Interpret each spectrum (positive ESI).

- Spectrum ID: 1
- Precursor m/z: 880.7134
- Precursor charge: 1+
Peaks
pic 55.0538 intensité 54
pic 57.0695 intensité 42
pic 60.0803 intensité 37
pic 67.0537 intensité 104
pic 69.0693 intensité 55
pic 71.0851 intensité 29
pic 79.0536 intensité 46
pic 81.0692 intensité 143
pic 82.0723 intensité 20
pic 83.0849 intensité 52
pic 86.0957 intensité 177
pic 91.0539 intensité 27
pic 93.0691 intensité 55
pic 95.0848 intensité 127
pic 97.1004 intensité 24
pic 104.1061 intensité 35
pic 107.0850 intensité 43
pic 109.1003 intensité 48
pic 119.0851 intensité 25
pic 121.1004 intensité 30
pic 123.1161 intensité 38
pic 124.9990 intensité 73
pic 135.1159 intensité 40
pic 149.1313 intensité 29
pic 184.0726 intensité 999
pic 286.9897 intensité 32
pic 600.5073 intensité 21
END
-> Lipid: PC O-44:4 (C52H98NO7P, [M+H]+). RT = 17.0 min.
Peak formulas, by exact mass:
- 55.0538 C4H7+
- 57.0695 C4H9+
- 67.0537 C5H7+
- 69.0693 C5H9+
- 79.0536 C6H7+
- 81.0692 C6H9+
- 83.0849 C6H11+
- 86.0957 C5H12N+
- 93.0691 C7H9+
- 95.0848 C7H11+
- 107.0850 C8H11+
- 109.1003 C8H13+
- 124.9990 C2H6O4P+
- 184.0726 C5H15NO4P+

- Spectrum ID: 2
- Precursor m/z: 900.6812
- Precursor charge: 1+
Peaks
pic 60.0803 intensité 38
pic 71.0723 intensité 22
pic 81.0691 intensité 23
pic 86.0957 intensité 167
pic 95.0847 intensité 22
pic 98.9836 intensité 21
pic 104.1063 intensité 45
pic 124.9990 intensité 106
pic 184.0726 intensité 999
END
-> Composition C54H95NO7P+; not identified further. Class: Glycerophospholipids. RT = 17.4 min.
Peak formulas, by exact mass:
- 86.0957 C5H12N+
- 104.1063 C5H14NO+
- 124.9990 C2H6O4P+
- 184.0726 C5H15NO4P+

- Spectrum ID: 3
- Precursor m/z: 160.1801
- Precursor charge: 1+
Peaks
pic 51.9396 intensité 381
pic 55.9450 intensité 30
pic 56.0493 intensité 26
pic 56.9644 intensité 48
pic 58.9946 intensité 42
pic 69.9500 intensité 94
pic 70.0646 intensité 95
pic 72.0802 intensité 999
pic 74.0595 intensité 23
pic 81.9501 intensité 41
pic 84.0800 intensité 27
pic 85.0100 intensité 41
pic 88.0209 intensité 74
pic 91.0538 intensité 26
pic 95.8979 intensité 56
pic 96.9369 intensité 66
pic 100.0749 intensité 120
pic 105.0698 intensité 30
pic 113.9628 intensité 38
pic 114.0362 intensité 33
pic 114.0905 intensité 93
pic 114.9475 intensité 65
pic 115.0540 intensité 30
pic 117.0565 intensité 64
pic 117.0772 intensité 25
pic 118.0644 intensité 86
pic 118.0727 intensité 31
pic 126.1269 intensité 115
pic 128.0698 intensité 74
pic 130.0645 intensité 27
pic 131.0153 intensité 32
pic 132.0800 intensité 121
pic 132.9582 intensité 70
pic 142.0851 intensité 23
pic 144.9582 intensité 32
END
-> Composition C8H22N3+; not identified further. RT = 17.6 min.
Peak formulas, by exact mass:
- 70.0646 C4H8N+ (C4H14N2 lost)
- 72.0802 C4H10N+ (C4H12N2 lost)

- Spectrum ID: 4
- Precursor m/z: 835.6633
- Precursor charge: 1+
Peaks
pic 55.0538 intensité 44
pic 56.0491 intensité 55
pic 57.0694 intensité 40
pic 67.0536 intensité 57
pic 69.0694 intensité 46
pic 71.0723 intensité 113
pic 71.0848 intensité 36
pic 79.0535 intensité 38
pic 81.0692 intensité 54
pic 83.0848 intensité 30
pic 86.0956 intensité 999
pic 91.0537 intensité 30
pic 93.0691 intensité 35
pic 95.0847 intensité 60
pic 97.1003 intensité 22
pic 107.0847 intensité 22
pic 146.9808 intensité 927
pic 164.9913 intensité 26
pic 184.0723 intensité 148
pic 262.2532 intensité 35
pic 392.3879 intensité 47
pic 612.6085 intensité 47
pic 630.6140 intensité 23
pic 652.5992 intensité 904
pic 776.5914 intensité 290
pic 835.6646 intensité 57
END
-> Lipid SM 42:2;O2 (C47H93N2O6P, [M+Na]+); chains and positions are not fixed. RT = 16.9 min.
Peak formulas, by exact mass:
- 55.0538 C4H7+
- 56.0491 C3H6N+
- 57.0694 C4H9+
- 67.0536 C5H7+
- 69.0694 C5H9+
- 81.0692 C6H9+
- 86.0956 C5H12N+
- 95.0847 C7H11+
- 146.9808 C2H5NaO4P+
- 652.5992 C44H78NO2+
- 835.6646 C47H93N2NaO6P+ (precursor)

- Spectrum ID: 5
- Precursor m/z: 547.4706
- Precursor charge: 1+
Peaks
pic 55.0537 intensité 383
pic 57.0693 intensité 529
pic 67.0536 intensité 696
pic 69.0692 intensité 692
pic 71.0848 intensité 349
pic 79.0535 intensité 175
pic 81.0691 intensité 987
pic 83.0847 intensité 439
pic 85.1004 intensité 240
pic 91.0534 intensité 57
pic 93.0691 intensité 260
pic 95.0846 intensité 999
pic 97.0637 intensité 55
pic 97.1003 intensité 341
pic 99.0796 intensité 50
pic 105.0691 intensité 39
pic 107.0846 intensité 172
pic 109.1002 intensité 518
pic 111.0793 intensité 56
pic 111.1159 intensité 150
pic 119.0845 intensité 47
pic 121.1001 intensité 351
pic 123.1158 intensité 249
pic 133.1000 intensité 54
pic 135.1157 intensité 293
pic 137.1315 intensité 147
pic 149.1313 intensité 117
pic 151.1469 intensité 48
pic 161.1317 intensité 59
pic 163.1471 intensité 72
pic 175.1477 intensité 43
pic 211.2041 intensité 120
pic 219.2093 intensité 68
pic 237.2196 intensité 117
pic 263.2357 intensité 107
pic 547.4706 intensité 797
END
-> Ion C35H63O4+, likely [M+H-H2O]+ of C35H64O5; structure open. Class: Glycerolipids. RT = 17.4 min.
Peak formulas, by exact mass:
- 55.0537 C4H7+
- 57.0693 C4H9+
- 67.0536 C5H7+
- 69.0692 C5H9+
- 71.0848 C5H11+
- 79.0535 C6H7+
- 81.0691 C6H9+
- 83.0847 C6H11+
- 85.1004 C6H13+
- 91.0534 C7H7+
- 93.0691 C7H9+
- 95.0846 C7H11+
- 97.0637 C6H9O+
- 97.1003 C7H13+
- 99.0796 C6H11O+
- 107.0846 C8H11+
- 109.1002 C8H13+
- 111.0793 C7H11O+
- 111.1159 C8H15+
- 119.0845 C9H11+
- 121.1001 C9H13+
- 123.1158 C9H15+
- 133.1000 C10H13+
- 135.1157 C10H15+
- 137.1315 C10H17+
- 149.1313 C11H17+
- 151.1469 C11H19+
- 161.1317 C12H17+
- 163.1471 C12H19+
- 175.1477 C13H19+
- 211.2041 C14H27O+
- 219.2093 C16H27+
- 237.2196 C16H29O+
- 263.2357 C18H31O+
- 547.4706 C35H63O4+ (precursor)

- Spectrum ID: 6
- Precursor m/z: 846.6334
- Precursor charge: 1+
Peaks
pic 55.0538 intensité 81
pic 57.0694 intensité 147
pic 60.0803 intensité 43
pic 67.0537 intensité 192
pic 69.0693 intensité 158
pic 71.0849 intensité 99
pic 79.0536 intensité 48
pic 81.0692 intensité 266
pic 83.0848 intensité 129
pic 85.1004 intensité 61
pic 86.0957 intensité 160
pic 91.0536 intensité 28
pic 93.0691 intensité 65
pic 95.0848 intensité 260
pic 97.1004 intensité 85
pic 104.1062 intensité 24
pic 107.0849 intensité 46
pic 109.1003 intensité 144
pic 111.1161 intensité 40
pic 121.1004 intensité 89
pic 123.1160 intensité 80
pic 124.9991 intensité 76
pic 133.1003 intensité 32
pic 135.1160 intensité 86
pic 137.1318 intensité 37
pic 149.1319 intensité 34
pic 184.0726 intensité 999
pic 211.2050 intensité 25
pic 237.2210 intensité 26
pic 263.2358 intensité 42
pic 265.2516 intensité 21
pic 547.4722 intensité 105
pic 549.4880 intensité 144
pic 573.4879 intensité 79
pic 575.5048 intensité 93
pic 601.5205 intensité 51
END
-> Level 3: PC O-42:7 | C50H88NO7P | [M+H]+. RT = 17.1 min.
Peak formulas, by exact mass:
- 55.0538 C4H7+
- 57.0694 C4H9+
- 60.0803 C3H10N+
- 67.0537 C5H7+
- 69.0693 C5H9+
- 71.0849 C5H11+
- 79.0536 C6H7+
- 81.0692 C6H9+
- 83.0848 C6H11+
- 85.1004 C6H13+
- 86.0957 C5H12N+
- 93.0691 C7H9+
- 95.0848 C7H11+
- 97.1004 C7H13+
- 107.0849 C8H11+
- 109.1003 C8H13+
- 121.1004 C9H13+
- 123.1160 C9H15+
- 124.9991 C2H6O4P+
- 135.1160 C10H15+
- 184.0726 C5H15NO4P+
- 263.2358 C18H31O+
- 547.4722 C38H61NO+•
- 549.4880 C38H63NO+•

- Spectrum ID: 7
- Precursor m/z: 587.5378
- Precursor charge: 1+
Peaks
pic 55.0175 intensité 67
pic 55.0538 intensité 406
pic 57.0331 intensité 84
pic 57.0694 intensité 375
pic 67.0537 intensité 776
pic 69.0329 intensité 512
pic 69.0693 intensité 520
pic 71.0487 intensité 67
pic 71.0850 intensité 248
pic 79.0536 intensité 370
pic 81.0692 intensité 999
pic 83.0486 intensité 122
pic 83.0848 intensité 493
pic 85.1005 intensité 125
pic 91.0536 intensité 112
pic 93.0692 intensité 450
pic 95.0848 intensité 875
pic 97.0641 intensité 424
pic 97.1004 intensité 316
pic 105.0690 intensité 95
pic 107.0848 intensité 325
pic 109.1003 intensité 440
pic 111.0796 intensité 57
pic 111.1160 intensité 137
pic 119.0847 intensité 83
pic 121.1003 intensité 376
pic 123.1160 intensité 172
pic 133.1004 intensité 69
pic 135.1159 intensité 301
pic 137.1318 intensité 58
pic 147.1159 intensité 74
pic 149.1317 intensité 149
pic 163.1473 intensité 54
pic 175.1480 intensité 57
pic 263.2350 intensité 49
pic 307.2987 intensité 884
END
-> Composition C39H71O3+; not identified further. RT = 16.7 min.
Peak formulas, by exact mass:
- 55.0175 C3H3O+
- 55.0538 C4H7+
- 57.0331 C3H5O+
- 57.0694 C4H9+
- 67.0537 C5H7+
- 69.0329 C4H5O+
- 69.0693 C5H9+
- 71.0487 C4H7O+
- 71.0850 C5H11+
- 79.0536 C6H7+
- 81.0692 C6H9+
- 83.0486 C5H7O+
- 83.0848 C6H11+
- 85.1005 C6H13+
- 91.0536 C7H7+
- 93.0692 C7H9+
- 95.0848 C7H11+
- 97.0641 C6H9O+
- 97.1004 C7H13+
- 105.0690 C8H9+
- 107.0848 C8H11+
- 109.1003 C8H13+
- 111.0796 C7H11O+
- 111.1160 C8H15+
- 119.0847 C9H11+
- 121.1003 C9H13+
- 123.1160 C9H15+
- 133.1004 C10H13+
- 135.1159 C10H15+
- 137.1318 C10H17+
- 147.1159 C11H15+
- 149.1317 C11H17+
- 163.1473 C12H19+
- 263.2350 C18H31O+

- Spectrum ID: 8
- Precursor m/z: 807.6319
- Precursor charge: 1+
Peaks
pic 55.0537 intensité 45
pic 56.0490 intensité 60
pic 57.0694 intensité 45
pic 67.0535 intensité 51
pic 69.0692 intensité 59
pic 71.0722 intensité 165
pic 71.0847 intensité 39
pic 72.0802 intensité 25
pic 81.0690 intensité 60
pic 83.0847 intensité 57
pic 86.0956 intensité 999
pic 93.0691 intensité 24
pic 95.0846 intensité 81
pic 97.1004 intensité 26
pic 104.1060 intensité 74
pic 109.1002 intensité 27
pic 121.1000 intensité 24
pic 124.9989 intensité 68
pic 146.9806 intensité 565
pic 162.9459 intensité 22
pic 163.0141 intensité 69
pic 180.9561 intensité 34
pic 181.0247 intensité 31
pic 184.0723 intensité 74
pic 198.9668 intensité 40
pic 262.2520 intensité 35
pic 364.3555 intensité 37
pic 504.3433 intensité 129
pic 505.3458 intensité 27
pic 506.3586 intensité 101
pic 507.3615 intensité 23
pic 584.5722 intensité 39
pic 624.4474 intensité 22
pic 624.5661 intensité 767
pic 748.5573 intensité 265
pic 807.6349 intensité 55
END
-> Ion C45H89N2NaO6P+, likely [M+Na]+ of C45H89N2O6P; structure open. RT = 17.2 min.
Peak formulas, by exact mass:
- 55.0537 C4H7+
- 56.0490 C3H6N+
- 57.0694 C4H9+
- 67.0535 C5H7+
- 69.0692 C5H9+
- 81.0690 C6H9+
- 83.0847 C6H11+
- 86.0956 C5H12N+
- 95.0846 C7H11+
- 104.1060 C5H14NO+
- 146.9806 C2H5NaO4P+
- 506.3586 C26H53NO6P+
- 748.5573 C42H80NNaO6P+ (C3H9N lost)
- 807.6349 C45H89N2NaO6P+ (precursor)

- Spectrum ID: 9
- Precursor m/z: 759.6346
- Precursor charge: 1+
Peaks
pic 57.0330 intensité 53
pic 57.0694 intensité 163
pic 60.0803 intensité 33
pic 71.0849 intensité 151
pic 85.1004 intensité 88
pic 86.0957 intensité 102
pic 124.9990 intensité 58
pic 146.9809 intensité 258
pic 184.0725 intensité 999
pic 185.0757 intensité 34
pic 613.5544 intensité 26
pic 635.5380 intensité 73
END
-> Ion C43H88N2O6P+, likely [M+H]+ of C43H87N2O6P; structure open. RT = 16.9 min.
Peak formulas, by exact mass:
- 57.0330 C3H5O+
- 57.0694 C4H9+
- 71.0849 C5H11+
- 85.1004 C6H13+
- 86.0957 C5H12N+
- 124.9990 C2H6O4P+
- 184.0725 C5H15NO4P+

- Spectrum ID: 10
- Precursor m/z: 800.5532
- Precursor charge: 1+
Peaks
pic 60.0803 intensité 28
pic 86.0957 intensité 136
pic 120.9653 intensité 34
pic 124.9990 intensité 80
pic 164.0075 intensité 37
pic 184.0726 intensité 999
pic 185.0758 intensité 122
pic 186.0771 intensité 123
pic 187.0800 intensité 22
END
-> Composition C45H80NNaO7P+; not identified further. Class: Glycerophospholipids. This ion alone may not settle the call. RT = 17.0 min.
Peak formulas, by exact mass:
- 86.0957 C5H12N+

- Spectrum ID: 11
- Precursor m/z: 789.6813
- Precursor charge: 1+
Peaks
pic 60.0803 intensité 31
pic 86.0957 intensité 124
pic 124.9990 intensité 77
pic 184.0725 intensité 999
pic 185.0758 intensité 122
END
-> [M+H]+ of SM 40:0;O2, C45H93N2O6P (rule-based lipid annotation). RT = 17.3 min.
Peak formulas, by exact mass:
- 86.0957 C5H12N+
- 124.9990 C2H6O4P+
- 184.0725 C5H15NO4P+

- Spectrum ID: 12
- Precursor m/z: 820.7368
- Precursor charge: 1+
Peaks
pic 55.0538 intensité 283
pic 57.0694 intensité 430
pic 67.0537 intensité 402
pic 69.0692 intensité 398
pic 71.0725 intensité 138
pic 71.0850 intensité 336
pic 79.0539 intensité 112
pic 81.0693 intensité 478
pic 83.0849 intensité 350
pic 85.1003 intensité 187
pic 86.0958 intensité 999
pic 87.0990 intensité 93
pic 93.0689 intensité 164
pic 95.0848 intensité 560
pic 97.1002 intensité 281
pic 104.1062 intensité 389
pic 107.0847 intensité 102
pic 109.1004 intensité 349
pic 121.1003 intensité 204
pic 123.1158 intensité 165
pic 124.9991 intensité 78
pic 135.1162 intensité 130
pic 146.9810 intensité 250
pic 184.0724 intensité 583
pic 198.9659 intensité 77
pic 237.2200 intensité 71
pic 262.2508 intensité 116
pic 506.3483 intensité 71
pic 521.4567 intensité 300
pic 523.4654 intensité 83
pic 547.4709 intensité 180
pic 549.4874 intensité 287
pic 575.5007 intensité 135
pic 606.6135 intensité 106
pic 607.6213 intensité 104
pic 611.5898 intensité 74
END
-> The ion is best explained as C51H98NO6+. RT = 17.5 min.
Peak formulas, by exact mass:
- 55.0538 C4H7+
- 57.0694 C4H9+
- 67.0537 C5H7+
- 69.0692 C5H9+
- 71.0850 C5H11+
- 79.0539 C6H7+
- 81.0693 C6H9+
- 83.0849 C6H11+
- 85.1003 C6H13+
- 86.0958 C5H12N+
- 93.0689 C7H9+
- 95.0848 C7H11+
- 97.1002 C7H13+
- 104.1062 C5H14NO+
- 107.0847 C8H11+
- 109.1004 C8H13+
- 121.1003 C9H13+
- 123.1158 C9H15+
- 135.1162 C10H15+
- 184.0724 C9H12O4+•
- 237.2200 C16H29O+
- 262.2508 C18H32N+
- 575.5007 C37H67O4+
- 606.6135 C40H80NO2+

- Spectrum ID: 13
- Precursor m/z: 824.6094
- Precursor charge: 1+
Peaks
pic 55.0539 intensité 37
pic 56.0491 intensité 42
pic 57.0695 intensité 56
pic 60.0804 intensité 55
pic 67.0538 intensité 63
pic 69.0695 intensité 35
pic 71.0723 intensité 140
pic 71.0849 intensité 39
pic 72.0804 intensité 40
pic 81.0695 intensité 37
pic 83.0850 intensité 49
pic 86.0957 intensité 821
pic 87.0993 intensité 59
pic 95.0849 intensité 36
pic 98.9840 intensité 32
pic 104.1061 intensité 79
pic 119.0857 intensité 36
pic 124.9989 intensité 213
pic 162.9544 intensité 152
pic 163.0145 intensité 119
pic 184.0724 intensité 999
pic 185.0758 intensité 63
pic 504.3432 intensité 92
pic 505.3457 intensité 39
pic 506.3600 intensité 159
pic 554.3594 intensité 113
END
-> Ion C47H87NO8P+, likely [M+H]+ of C47H86NO8P; structure open. Class: Glycerophospholipids. RT = 17.3 min.
Peak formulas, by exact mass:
- 56.0491 C3H6N+
- 57.0695 C4H9+
- 60.0804 C3H10N+
- 67.0538 C5H7+
- 72.0804 C4H10N+
- 83.0850 C6H11+
- 86.0957 C5H12N+
- 104.1061 C5H14NO+
- 124.9989 C2H6O4P+
- 163.0145 C5H8O4P+
- 184.0724 C5H15NO4P+

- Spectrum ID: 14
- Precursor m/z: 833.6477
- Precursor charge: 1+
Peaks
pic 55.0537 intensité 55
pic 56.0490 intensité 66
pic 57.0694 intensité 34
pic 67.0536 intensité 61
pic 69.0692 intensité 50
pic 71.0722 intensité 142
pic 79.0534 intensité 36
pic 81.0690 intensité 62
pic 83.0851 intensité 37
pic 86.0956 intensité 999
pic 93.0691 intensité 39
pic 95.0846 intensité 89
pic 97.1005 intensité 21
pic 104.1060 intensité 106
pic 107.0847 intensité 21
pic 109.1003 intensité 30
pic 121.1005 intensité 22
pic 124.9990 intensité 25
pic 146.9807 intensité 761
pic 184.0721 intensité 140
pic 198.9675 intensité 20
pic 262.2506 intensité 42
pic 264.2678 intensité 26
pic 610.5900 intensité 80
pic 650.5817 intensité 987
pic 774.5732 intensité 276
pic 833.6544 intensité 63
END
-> Ion C47H91N2NaO6P+, likely [M+Na]+ of C47H91N2O6P; structure open. RT = 17.4 min.
Peak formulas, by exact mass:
- 55.0537 C4H7+
- 56.0490 C3H6N+
- 67.0536 C5H7+
- 69.0692 C5H9+
- 81.0690 C6H9+
- 86.0956 C5H12N+
- 95.0846 C7H11+
- 104.1060 C5H14NO+
- 146.9807 C2H5NaO4P+
- 262.2506 C18H32N+
- 610.5900 C42H76NO+
- 774.5732 C44H82NNaO6P+ (C3H9N lost)
- 833.6544 C47H91N2NaO6P+ (precursor)

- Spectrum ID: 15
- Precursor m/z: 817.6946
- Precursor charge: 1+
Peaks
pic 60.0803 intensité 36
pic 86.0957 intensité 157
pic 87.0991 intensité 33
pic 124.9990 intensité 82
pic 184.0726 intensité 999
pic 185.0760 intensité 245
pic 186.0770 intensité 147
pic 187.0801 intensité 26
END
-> Unknown. RT = 16.8 min

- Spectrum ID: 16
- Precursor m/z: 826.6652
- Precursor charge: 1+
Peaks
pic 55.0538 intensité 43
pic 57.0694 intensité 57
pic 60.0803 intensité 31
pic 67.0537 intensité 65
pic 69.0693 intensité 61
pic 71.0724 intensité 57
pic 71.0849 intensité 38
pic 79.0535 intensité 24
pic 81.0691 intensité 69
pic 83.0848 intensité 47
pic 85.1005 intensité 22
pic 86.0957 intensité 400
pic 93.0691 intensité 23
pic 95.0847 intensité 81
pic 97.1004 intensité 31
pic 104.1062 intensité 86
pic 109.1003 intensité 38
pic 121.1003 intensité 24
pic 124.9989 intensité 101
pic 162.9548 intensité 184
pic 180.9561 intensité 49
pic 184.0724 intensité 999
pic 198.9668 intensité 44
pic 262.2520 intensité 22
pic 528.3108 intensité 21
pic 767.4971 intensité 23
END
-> [M+H]+ of PC O-40:3, C48H92NO7P (rule-based lipid annotation). Only the total of carbons and double bonds is known. RT = 17.3 min.
Peak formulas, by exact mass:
- 55.0538 C4H7+
- 57.0694 C4H9+
- 67.0537 C5H7+
- 69.0693 C5H9+
- 81.0691 C6H9+
- 83.0848 C6H11+
- 86.0957 C5H12N+
- 95.0847 C7H11+
- 104.1062 C5H14NO+
- 124.9989 C2H6O4P+
- 184.0724 C5H15NO4P+

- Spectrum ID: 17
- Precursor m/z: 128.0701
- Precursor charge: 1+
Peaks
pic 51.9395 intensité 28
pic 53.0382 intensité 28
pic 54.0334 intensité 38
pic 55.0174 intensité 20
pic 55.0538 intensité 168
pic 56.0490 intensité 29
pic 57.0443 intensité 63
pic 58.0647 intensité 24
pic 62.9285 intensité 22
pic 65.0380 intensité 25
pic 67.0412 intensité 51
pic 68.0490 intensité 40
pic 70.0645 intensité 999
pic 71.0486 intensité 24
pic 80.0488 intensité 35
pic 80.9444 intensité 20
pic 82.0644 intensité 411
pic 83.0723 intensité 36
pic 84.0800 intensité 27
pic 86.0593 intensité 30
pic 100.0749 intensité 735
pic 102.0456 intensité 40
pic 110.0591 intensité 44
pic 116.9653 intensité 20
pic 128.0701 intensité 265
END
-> No confident match or formula. RT = 18.1 min

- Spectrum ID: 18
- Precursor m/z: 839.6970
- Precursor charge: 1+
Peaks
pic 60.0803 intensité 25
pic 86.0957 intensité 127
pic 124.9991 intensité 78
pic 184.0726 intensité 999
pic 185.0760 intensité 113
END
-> sphingomyelin; SM 44:3;O2; C49H95N2O6P; [M+H]+. RT = 17.3 min.
Peak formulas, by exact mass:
- 86.0957 C5H12N+
- 124.9991 C2H6O4P+
- 184.0726 C5H15NO4P+

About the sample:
Acquired on: Orbitrap Fusion Lumos
Run type: blank
Method: C18 HSS T3, positive mode
Project: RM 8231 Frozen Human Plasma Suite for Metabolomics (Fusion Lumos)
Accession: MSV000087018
